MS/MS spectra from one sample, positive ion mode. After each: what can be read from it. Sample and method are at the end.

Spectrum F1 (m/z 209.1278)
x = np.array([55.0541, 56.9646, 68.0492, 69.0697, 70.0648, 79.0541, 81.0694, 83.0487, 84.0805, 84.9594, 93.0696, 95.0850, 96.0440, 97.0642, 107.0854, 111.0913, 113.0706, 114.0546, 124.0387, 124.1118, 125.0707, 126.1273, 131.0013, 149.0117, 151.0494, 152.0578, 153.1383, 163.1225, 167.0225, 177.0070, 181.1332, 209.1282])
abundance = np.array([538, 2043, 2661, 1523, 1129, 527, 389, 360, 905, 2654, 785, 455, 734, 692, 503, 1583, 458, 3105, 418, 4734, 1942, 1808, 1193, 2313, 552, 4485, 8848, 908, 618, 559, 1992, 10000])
Ion formula C11H17N2O2+; adduct and structure open. tR 10.6 min.
Fragment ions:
m/z 209.1282 C11H17N2O2+ precursor
m/z 181.1332 C10H17N2O+ (CO lost)
m/z 163.1225 C10H15N2+ (CH2O2 lost)
m/z 153.1383 C9H17N2+ (C2O2 lost)
m/z 152.0578 C7H8N2O2+•
m/z 151.0494 C7H7N2O2+ (C4H10 lost)
m/z 126.1273 C8H16N+ (C3HNO2 lost)
m/z 125.0707 C6H9N2O+ (C5H8O lost)
m/z 124.1118 C8H14N+ (C3H3NO2 lost)
m/z 124.0387 C6H6NO2+ (C5H11N lost)
m/z 114.0546 C5H8NO2+ (C6H9N lost)
m/z 113.0706 C5H9N2O+ (C6H8O lost)
m/z 111.0913 C6H11N2+ (C5H6O2 lost)
m/z 107.0854 C8H11+
m/z 97.0642 C6H9O+
m/z 96.0440 C5H6NO+
m/z 95.0850 C7H11+
m/z 93.0696 C7H9+
m/z 84.0805 C5H10N+
m/z 83.0487 C5H7O+
m/z 81.0694 C6H9+
m/z 79.0541 C6H7+
m/z 70.0648 C4H8N+
m/z 69.0697 C5H9+
m/z 68.0492 C4H6N+
m/z 55.0541 C4H7+

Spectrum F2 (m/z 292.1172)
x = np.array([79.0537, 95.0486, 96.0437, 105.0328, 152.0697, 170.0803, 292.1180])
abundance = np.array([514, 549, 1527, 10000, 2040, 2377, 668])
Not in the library, but it fragments like Benzoylecgonine (CN1C2CCC1C(C(=O)O)C(OC(=O)c1ccccc1)C2) offset by +1.9793 = +O -CH2. Formula C15H17NO5, [M+H]+. Treat the relationship as a lead only. tR 10.9 min.
Fragment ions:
m/z 292.1180 C15H18NO5+ precursor
m/z 170.0803 C8H12NO3+
m/z 152.0697 C8H10NO2+
m/z 105.0328 C7H5O+
m/z 96.0437 C5H6NO+
m/z 95.0486 C6H7O+
m/z 79.0537 C6H7+

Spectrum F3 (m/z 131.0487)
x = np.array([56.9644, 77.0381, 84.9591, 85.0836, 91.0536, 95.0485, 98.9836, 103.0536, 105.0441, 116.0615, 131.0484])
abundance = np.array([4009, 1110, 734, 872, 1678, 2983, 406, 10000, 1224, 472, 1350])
Ion formula C9H7O+; adduct and structure open. tR 11.0 min.
Fragment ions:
m/z 131.0484 C9H7O+ precursor
m/z 103.0536 C8H7+ (CO lost)
m/z 77.0381 C6H5+ (C3H2O lost)

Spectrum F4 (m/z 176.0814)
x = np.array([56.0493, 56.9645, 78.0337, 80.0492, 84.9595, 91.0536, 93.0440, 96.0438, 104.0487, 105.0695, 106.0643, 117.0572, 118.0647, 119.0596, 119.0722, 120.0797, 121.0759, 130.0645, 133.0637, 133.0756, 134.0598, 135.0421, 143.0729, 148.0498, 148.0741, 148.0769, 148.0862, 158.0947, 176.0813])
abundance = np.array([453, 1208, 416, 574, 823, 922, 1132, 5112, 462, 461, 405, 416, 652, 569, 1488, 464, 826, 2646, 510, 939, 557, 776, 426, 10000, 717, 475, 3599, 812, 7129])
Ion formula C9H10N3O+; adduct and structure open. tR 11.1 min.
Fragment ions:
m/z 176.0813 C9H10N3O+ precursor
m/z 148.0862 C8H10N3+ (CO lost)
m/z 148.0498 C7H6N3O+ (C2H4 lost)
m/z 134.0598 C8H8NO+ (CH2N2 lost)
m/z 133.0756 C8H9N2+ (HNCO lost)
m/z 121.0759 C7H9N2+ (C2HNO lost)
m/z 120.0797 C8H10N+ (CN2O lost)
m/z 119.0722 C8H9N+•
m/z 119.0596 C7H7N2+ (C2H3NO lost)
m/z 118.0647 C8H8N+ (CH2N2O lost)
m/z 106.0643 C7H8N+ (C2H2N2O lost)
m/z 105.0695 C8H9+ (CHN3O lost)
m/z 104.0487 C7H6N+ (C2H4N2O lost)
m/z 96.0438 C5H6NO+ (C4H4N2 lost)
m/z 93.0440 C5H5N2+ (C4H5NO lost)
m/z 91.0536 C7H7+ (C2H3N3O lost)
m/z 80.0492 C5H6N+ (C4H4N2O lost)
m/z 78.0337 C5H4N+ (C4H6N2O lost)
m/z 56.0493 C3H6N+

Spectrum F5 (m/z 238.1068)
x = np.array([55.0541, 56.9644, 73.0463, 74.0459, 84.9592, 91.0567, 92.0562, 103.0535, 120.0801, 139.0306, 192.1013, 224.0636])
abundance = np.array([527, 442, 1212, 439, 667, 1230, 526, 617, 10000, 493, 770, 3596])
Ion C12H16NO4+, likely [M+H]+ of C12H15NO4; structure open. tR 11.1 min.
Fragment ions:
m/z 192.1013 C11H14NO2+ (CH2O2 lost)
m/z 120.0801 C8H10N+
m/z 103.0535 C8H7+
m/z 55.0541 C4H7+
Ranked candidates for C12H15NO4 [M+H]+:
N-lactoyl-phenylalanine, CC(O)C(=O)NC(Cc1ccccc1)C(=O)O (0.18)
other (0.82)

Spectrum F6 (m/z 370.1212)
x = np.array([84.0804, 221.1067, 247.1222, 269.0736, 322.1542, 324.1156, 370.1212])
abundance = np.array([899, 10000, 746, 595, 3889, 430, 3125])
Ion C19H20N3O3S+, likely [M+H]+ of C19H19N3O3S; structure open. tR 11.2 min.
Fragment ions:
m/z 370.1212 C19H20N3O3S+ precursor
m/z 324.1156 C18H18N3OS+ (CH2O2 lost)
m/z 269.0736 C15H13N2OS+
m/z 247.1222 C17H15N2+
m/z 221.1067 C15H13N2+
m/z 84.0804 C5H10N+
Ranked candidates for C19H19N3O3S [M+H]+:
O=C(O)CN1CCN(C2=Nc3ccccc3S(=O)c3ccccc32)CC1 (in silico) (0.22)
other (0.78)

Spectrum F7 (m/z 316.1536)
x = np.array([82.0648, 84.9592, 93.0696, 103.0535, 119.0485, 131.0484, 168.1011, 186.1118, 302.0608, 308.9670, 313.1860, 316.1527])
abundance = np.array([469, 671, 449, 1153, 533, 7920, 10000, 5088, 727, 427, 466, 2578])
Ion C18H22NO4+, likely [M+H]+ of C18H21NO4; structure open. tR 11.2 min.
Fragment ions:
m/z 316.1527 C18H22NO4+ precursor
m/z 186.1118 C9H16NO3+
m/z 168.1011 C9H14NO2+
m/z 131.0484 C9H7O+
m/z 119.0485 C8H7O+
m/z 103.0535 C8H7+
m/z 93.0696 C7H9+
m/z 82.0648 C5H8N+
Ranked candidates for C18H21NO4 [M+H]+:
CN1C2CCC1C(C(=O)O)C(OC(=O)C=Cc1ccccc1)C2 (0.44)
COC(=O)C1C2CCC(CC1OC(=O)C=Cc1ccccc1)N2 (in silico) (0.03)
other (0.53)

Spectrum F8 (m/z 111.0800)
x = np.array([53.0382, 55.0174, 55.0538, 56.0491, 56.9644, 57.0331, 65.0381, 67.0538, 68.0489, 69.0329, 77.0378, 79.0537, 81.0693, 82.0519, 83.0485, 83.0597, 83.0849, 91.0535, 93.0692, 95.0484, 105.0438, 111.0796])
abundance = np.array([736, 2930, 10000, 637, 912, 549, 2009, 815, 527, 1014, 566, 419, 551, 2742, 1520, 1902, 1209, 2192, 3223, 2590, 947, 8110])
Ion formula C7H11O+; adduct and structure open. tR 11.3 min.
Fragment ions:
m/z 111.0796 C7H11O+ precursor
m/z 95.0484 C6H7O+ (CH4 lost)
m/z 93.0692 C7H9+ (H2O lost)
m/z 83.0849 C6H11+ (CO lost)
m/z 83.0485 C5H7O+ (C2H4 lost)
m/z 81.0693 C6H9+ (CH2O lost)
m/z 79.0537 C6H7+ (CH4O lost)
m/z 77.0378 C6H5+ (CH6O lost)
m/z 69.0329 C4H5O+ (C3H6 lost)
m/z 67.0538 C5H7+ (C2H4O lost)
m/z 65.0381 C5H5+ (C2H6O lost)
m/z 57.0331 C3H5O+ (C4H6 lost)
m/z 55.0538 C4H7+ (C3H4O lost)
m/z 55.0174 C3H3O+ (C4H8 lost)
m/z 53.0382 C4H5+ (C3H6O lost)

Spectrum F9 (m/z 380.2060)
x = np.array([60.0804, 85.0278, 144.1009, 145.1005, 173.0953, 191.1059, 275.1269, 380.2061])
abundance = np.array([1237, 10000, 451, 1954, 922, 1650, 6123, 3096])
Ion C20H30NO6+, likely [M+H]+ of C20H29NO6; structure open. tR 11.3 min.
Fragment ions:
m/z 380.2061 C20H30NO6+ precursor
m/z 275.1269 C16H19O4+
m/z 191.1059 C12H15O2+
m/z 173.0953 C12H13O+
m/z 145.1005 C11H13+
m/z 144.1009 C7H14NO2+
m/z 85.0278 C4H5O2+
m/z 60.0804 C3H10N+
Ranked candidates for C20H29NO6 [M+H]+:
CC(Cc1ccc(C(C)C(=O)O)cc1)C(=O)OC(CC(=O)[O-])C[N+](C)(C)C (in silico) (0.12)
CC(Cc1ccc(C(C)C(=O)OC(CC(=O)[O-])C[N+](C)(C)C)cc1)C(=O)O (in silico) (0.06)
other (0.82)

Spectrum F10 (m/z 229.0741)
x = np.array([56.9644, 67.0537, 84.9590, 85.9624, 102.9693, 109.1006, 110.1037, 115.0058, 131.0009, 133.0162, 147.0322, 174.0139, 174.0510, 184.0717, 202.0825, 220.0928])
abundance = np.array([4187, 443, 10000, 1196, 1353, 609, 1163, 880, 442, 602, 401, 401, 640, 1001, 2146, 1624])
No confident match or formula. tR 11.5 min.

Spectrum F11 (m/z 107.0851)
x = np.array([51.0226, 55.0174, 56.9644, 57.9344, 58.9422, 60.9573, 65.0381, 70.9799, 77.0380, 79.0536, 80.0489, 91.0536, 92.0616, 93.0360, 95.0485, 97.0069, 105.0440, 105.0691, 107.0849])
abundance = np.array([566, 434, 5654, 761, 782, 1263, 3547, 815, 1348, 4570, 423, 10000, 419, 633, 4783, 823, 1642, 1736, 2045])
Ion formula C8H11+; adduct and structure open. May be an in-source fragment. tR 11.5 min.
Fragment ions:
m/z 107.0849 C8H11+ precursor
m/z 91.0536 C7H7+ (CH4 lost)
m/z 79.0536 C6H7+ (C2H4 lost)
m/z 77.0380 C6H5+ (C2H6 lost)
m/z 65.0381 C5H5+ (C3H6 lost)
m/z 51.0226 C4H3+ (C4H8 lost)

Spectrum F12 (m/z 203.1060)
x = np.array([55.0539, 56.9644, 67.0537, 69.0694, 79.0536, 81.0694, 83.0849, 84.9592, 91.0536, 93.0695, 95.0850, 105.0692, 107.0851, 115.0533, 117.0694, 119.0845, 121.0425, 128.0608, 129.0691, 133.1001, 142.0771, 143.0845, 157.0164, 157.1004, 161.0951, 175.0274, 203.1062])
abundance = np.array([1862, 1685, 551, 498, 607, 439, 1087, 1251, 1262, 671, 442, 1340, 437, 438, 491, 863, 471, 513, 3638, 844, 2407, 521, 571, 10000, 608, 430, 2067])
Ion formula C13H15O2+; adduct and structure open. tR 11.5 min.
Fragment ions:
m/z 203.1062 C13H15O2+ precursor
m/z 161.0951 C11H13O+ (C2H2O lost)
m/z 157.1004 C12H13+ (CH2O2 lost)
m/z 143.0845 C11H11+ (C2H4O2 lost)
m/z 142.0771 C11H10+•
m/z 133.1001 C10H13+ (C3H2O2 lost)
m/z 129.0691 C10H9+ (C3H6O2 lost)
m/z 119.0845 C9H11+ (C4H4O2 lost)
m/z 117.0694 C9H9+ (C4H6O2 lost)
m/z 115.0533 C9H7+ (C4H8O2 lost)
m/z 107.0851 C8H11+ (C5H4O2 lost)
m/z 105.0692 C8H9+ (C5H6O2 lost)
m/z 95.0850 C7H11+
m/z 93.0695 C7H9+
m/z 91.0536 C7H7+
m/z 83.0849 C6H11+
m/z 81.0694 C6H9+
m/z 79.0536 C6H7+
m/z 69.0694 C5H9+
m/z 67.0537 C5H7+
m/z 55.0539 C4H7+

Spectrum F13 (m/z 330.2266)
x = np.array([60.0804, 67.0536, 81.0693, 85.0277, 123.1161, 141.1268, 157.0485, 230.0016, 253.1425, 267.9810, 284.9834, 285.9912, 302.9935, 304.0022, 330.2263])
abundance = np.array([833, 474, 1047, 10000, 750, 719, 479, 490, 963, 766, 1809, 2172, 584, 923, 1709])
Lipid: CAR 10:1;O (C17H31NO5, [M+H]+). tR 11.6 min.
Fragment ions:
m/z 330.2263 C17H32NO5+ precursor
m/z 253.1425 C14H21O4+ (C3H11NO lost)
m/z 157.0485 C7H9O4+
m/z 141.1268 C9H17O+
m/z 123.1161 C9H15+
m/z 85.0277 C4H5O2+
m/z 81.0693 C6H9+
m/z 67.0536 C5H7+
m/z 60.0804 C3H10N+

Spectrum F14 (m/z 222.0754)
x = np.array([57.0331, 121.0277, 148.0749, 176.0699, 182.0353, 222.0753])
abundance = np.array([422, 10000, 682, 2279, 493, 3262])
Ion C11H12NO4+, likely [M+H]+ of C11H11NO4; structure open. tR 11.6 min.
Fragment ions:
m/z 222.0753 C11H12NO4+ precursor
m/z 176.0699 C10H10NO2+ (CH2O2 lost)
m/z 148.0749 C9H10NO+ (C2H2O3 lost)
m/z 121.0277 C7H5O2+
m/z 57.0331 C3H5O+
Ranked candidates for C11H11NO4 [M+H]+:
Vulnibactin 2, CC1OC(c2ccccc2O)=NC1C(=O)O (0.39)
CC1(C(=O)O)COC(c2ccccc2O)=N1 (0.23)
other (0.38)

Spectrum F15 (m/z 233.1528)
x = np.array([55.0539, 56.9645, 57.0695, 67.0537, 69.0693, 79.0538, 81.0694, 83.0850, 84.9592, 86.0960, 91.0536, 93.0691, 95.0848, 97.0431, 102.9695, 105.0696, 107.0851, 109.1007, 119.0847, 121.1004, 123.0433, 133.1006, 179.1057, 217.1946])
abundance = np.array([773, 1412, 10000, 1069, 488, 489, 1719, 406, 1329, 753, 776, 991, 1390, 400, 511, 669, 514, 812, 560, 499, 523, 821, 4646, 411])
Ion formula C15H21O2+; adduct and structure open. tR 11.6 min.
Fragment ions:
m/z 179.1057 C11H15O2+ (C4H6 lost)
m/z 133.1006 C10H13+
m/z 123.0433 C7H7O2+
m/z 121.1004 C9H13+
m/z 119.0847 C9H11+
m/z 109.1007 C8H13+
m/z 107.0851 C8H11+
m/z 105.0696 C8H9+
m/z 95.0848 C7H11+
m/z 93.0691 C7H9+
m/z 91.0536 C7H7+
m/z 83.0850 C6H11+
m/z 81.0694 C6H9+
m/z 79.0538 C6H7+
m/z 69.0693 C5H9+
m/z 67.0537 C5H7+
m/z 57.0695 C4H9+
m/z 55.0539 C4H7+

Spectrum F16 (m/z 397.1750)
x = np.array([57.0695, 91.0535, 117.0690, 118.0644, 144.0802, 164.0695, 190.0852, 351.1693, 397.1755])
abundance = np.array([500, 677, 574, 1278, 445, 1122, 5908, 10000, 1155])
Tentative: Benazeprilat (C22H24N2O5, [M+H]+), O=C(O)CN1C(=O)C(NC(CCc2ccccc2)C(=O)O)CCc2ccccc21, or a close isomer. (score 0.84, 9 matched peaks). tR 11.7 min.
Fragment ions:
m/z 397.1755 C22H25N2O5+ precursor
m/z 351.1693 C21H23N2O3+ (CH2O2 lost)
m/z 190.0852 C11H12NO2+
m/z 164.0695 C9H10NO2+
m/z 144.0802 C10H10N+
m/z 118.0644 C8H8N+
m/z 117.0690 C9H9+
m/z 91.0535 C7H7+

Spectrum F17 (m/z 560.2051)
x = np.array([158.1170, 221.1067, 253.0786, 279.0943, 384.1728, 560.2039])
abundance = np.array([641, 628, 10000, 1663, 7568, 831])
Ion C27H34N3O8S+, likely [M+H]+ of C27H33N3O8S; structure open. tR 11.7 min.
Fragment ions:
m/z 560.2039 C27H34N3O8S+ precursor
m/z 279.0943 C17H15N2S+
m/z 253.0786 C15H13N2S+
m/z 158.1170 C8H16NO2+
Ranked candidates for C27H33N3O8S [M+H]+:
O=C(O)C1OC(OCCOCCN2CCN(C3=Nc4ccccc4Sc4ccccc43)CC2)C(O)C(O)C1O (in silico) (0.22)
O=COC1OC(OCCOCCN2CCN(C3=Nc4ccccc4Sc4ccccc43)CC2)C(O)C(O)C1O (0.03)
other (0.75)

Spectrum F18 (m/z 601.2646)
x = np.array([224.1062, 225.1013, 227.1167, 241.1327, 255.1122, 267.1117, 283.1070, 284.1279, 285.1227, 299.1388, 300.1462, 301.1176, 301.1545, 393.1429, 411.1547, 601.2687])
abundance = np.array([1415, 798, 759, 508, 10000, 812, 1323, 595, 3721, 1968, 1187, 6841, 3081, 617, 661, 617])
Ion C33H37N4O7+, likely [M+H]+ of C33H36N4O7; structure open. tR 11.8 min.
Fragment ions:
m/z 601.2687 C33H37N4O7+ precursor
m/z 393.1429 C22H21N2O5+
m/z 301.1545 C20H19N3+•
m/z 299.1388 C20H17N3+•
m/z 267.1117 C16H15N2O2+
m/z 255.1122 C15H15N2O2+
m/z 241.1327 C15H17N2O+
m/z 227.1167 C14H15N2O+
m/z 225.1013 C14H13N2O+
m/z 224.1062 C15H14NO+

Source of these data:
Sample origin: Homo sapiens
Instrument: Orbitrap Fusion Lumos
Study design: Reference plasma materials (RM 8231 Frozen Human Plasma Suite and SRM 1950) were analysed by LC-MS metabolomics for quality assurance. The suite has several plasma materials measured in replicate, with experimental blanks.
Extract: cold ethanol protein precipitation
Method: C18 HSS T3, positive mode
Material: plasma (NIST SRM 1950)
Project: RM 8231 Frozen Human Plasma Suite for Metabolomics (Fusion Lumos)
